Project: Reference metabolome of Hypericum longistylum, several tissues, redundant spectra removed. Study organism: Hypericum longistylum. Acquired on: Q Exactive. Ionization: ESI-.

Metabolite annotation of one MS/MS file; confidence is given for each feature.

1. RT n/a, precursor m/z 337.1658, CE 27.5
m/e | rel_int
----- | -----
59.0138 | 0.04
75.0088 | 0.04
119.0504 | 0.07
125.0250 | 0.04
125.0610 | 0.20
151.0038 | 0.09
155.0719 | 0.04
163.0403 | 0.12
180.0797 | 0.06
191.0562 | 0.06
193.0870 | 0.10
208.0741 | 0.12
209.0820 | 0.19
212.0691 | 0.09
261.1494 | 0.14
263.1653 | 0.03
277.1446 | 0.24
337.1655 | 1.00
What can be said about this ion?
Ion formula C18H25O6-; adduct and structure open. Estimated probability 1.00.
Peak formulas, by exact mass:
337.1655 C18H25O6- precursor
277.1446 C16H21O4- loss of C2H4O2
263.1653 C16H23O3- loss of C2H2O3
261.1494 C16H21O3- loss of C2H4O3
212.0691 C10H12O5-•
209.0820 C11H13O4- loss of C7H12O2
208.0741 C11H12O4-•
193.0870 C11H13O3- loss of C7H12O3
191.0562 C7H11O6- loss of C11H14
180.0797 C10H12O3-•
163.0403 C9H7O3- loss of C9H18O3
155.0719 C8H11O3- loss of C10H14O3
125.0610 C7H9O2-
125.0250 C6H5O3-
119.0504 C8H7O-
75.0088 C2H3O3-
59.0138 C2H3O2-

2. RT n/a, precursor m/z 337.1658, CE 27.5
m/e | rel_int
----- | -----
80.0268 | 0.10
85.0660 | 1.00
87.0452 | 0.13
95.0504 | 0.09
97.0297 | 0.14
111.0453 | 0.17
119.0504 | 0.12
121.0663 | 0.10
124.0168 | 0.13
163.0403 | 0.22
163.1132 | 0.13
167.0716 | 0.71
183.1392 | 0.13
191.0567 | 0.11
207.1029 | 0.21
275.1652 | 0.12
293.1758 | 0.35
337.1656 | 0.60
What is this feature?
C18H25O6-; most likely C18H26O6 as [M-H]-. No structure assigned. Estimated probability 0.99.
Peak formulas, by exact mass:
337.1656 C18H25O6- precursor
293.1758 C17H25O4- loss of CO2
275.1652 C17H23O3- loss of CH2O3
207.1029 C12H15O3- loss of C6H10O3
191.0567 C7H11O6- loss of C11H14
183.1392 C11H19O2- loss of C7H6O4
167.0716 C9H11O3- loss of C9H14O3
163.1132 C11H15O- loss of C7H10O5
163.0403 C9H7O3- loss of C9H18O3
124.0168 C6H4O3-•
121.0663 C8H9O-
119.0504 C8H7O-
111.0453 C6H7O2-
97.0297 C5H5O2-
95.0504 C6H7O-
87.0452 C4H7O2-
85.0660 C5H9O-

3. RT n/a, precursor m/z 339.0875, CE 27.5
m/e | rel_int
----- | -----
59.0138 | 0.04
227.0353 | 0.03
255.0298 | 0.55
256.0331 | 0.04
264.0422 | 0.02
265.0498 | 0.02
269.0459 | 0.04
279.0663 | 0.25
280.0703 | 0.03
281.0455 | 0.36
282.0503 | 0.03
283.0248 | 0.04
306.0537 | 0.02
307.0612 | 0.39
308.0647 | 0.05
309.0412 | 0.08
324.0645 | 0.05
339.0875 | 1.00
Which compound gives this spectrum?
Ion formula C19H15O6-; adduct and structure open. Estimated probability 1.00.
Peak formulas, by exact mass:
339.0875 C19H15O6- precursor
309.0412 C17H9O6- loss of C2H6
307.0612 C18H11O5- loss of CH4O
281.0455 C16H9O5- loss of C3H6O
279.0663 C17H11O4- loss of C2H4O2
269.0459 C15H9O5- loss of C4H6O
227.0353 C13H7O4- loss of C6H8O2
59.0138 C2H3O2-
